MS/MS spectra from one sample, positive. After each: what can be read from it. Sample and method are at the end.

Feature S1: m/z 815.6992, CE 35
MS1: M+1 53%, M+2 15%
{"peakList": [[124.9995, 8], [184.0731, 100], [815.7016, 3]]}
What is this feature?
Lipid SM 42:1;O2 (C47H95N2O6P, [M+H]+); chains and positions are not fixed. Estimated probability 0.97. Retention 577 s.

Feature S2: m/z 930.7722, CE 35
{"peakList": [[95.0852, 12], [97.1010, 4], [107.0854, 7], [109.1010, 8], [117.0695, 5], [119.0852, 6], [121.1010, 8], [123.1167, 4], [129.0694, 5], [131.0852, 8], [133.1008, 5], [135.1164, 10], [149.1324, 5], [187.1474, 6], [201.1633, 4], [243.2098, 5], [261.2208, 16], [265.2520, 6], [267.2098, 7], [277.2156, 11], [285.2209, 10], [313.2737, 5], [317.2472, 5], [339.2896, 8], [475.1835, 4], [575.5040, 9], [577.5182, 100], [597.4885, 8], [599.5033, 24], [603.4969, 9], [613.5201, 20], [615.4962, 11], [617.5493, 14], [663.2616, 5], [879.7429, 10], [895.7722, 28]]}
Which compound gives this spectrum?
The ion is C55H105NNaO8+. This ion alone may not settle the call. Estimated probability 0.93. Retention 644 s.

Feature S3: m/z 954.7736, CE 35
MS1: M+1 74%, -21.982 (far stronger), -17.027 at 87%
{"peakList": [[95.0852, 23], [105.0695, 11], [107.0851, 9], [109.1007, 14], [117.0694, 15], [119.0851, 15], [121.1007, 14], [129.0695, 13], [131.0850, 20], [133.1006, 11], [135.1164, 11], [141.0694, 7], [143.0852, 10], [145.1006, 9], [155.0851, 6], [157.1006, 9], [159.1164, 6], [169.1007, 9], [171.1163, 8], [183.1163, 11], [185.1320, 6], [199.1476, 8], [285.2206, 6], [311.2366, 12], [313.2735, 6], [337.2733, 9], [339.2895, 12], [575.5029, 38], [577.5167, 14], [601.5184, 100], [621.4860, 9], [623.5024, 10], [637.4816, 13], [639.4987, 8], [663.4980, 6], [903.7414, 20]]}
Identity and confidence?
The ion is C57H105NNaO8+. This ion alone may not settle the call. Estimated probability 0.91. Retention 603 s.

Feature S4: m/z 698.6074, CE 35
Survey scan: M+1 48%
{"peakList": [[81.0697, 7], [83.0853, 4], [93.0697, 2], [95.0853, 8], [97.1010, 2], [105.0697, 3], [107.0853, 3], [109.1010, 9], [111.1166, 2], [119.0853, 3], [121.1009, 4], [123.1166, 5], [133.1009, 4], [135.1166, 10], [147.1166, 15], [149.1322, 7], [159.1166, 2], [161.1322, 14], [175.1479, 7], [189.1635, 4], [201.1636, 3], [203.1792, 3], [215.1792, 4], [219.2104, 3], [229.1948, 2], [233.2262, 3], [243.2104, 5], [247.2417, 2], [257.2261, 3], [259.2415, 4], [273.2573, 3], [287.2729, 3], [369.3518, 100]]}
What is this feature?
Likely formula C45H76O4 ([M+NH4]+, ion C45H80NO4+). Estimated probability 0.81. Retention 589 s.

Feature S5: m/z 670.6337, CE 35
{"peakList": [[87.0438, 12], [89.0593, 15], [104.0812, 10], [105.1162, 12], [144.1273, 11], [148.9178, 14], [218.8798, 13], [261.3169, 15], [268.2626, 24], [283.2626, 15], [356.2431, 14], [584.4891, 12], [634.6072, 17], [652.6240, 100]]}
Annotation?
Main product ions: 652.6240 C41H82NO4+, 268.2626 C17H34NO+. Lipid Cer 41:0;O4 (C41H83NO5, [M+H]+); chains and positions are not fixed. Estimated probability 1.00. Retention 580 s.

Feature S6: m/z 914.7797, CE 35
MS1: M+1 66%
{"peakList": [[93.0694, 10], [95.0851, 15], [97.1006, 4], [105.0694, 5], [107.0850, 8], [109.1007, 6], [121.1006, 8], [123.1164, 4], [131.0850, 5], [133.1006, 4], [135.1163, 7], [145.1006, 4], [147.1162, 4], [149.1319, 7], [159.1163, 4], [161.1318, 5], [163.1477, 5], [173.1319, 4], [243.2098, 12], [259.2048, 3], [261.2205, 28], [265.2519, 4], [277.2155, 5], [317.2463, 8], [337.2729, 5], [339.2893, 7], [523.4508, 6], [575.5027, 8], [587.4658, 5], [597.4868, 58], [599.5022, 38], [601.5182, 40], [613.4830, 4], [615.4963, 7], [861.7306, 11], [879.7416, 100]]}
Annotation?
The ion is C57H104NO7+. Likely class: Glycerolipids. Estimated probability 0.96. Retention 612 s.

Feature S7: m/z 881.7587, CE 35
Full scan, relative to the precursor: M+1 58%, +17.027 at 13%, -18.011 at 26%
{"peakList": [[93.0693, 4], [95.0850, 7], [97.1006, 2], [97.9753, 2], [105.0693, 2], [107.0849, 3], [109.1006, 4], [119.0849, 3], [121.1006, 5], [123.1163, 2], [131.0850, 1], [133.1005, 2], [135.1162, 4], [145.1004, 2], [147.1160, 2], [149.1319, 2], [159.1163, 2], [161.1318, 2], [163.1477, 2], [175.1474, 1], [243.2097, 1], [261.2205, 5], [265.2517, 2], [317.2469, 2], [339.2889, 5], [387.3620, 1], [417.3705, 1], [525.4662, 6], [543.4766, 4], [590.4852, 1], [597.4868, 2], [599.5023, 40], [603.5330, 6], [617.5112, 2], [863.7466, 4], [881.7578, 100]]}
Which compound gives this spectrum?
Likely formula C57H100O6 ([M+H]+, ion C57H101O6+). Likely class: Glycerolipids. Estimated probability 0.93. Retention 635 s.

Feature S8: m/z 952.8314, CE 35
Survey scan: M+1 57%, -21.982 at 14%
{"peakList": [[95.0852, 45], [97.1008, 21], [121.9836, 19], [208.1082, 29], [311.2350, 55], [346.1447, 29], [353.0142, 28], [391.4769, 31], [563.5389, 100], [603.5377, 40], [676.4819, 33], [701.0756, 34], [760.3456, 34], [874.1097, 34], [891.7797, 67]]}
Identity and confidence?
Fragments: 891.7797 C59H103O5+, 563.5389 C37H71O3+. The ion is C61H110NO6+. Likely class: Glycerolipids. Estimated probability 0.94. Retention 668 s.

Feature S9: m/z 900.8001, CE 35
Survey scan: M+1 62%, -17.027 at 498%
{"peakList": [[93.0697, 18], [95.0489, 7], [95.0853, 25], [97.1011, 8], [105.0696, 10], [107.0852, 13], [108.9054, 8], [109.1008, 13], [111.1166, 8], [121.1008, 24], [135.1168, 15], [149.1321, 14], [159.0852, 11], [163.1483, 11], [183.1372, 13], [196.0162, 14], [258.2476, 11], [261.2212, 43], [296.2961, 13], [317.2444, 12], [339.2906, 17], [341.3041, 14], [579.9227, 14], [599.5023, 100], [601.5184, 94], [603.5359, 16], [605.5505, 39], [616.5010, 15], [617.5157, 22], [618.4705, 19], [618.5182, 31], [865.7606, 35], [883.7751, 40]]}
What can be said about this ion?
Peaks explained: 883.7751 C57H103O6+, 865.7606 C57H101O5+, 605.5505 C39H73O4+, 601.5184 C39H69O4+, 599.5023 C39H67O4+, 261.2212 C18H29O+. triacylglycerol; TG 54:4; C57H102O6; [M+NH4]+. Only the total of carbons and double bonds is known. Retention 658 s.

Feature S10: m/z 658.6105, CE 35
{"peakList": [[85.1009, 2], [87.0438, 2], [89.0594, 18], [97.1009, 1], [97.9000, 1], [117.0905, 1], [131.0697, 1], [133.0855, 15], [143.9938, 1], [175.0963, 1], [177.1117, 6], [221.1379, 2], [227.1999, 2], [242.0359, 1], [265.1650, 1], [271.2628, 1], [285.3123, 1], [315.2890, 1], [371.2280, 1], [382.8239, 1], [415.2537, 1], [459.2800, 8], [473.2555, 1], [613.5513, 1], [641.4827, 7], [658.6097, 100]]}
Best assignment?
Lipid Cer 41:1;O2 (C41H81NO3, [M+Na]+); chains and positions are not fixed. This ion alone may not settle the call. Estimated probability 0.92. Retention 614 s.

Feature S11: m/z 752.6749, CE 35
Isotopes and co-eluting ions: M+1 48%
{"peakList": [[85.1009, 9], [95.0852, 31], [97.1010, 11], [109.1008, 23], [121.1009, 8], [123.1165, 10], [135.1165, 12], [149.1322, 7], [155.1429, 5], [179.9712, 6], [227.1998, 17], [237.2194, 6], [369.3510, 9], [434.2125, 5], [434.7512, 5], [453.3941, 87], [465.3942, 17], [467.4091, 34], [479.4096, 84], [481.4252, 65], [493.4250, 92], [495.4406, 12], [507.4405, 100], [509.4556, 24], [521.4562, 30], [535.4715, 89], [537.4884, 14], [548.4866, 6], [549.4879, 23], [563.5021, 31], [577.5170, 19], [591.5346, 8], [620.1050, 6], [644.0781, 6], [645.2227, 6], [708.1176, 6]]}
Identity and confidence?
Level 3: TG 43:1 | C46H86O6 | [M+NH4]+. Retention 672 s.

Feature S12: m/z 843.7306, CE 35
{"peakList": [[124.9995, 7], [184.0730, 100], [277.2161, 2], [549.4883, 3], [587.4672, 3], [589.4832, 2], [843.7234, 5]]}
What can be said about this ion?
Lipid SM 44:1;O2 (C49H99N2O6P, [M+H]+); chains and positions are not fixed. Estimated probability 0.98. Retention 610 s.

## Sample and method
Source: Homo sapiens
Mass spectrometer: Obitrap ID-X Tribrid
Method: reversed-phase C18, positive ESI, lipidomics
Clinical group: deceased body donor
Time: 2-10 days (fresh, pre-placement)
Decomposition stage: Fresh
Material: tibial bone
Title: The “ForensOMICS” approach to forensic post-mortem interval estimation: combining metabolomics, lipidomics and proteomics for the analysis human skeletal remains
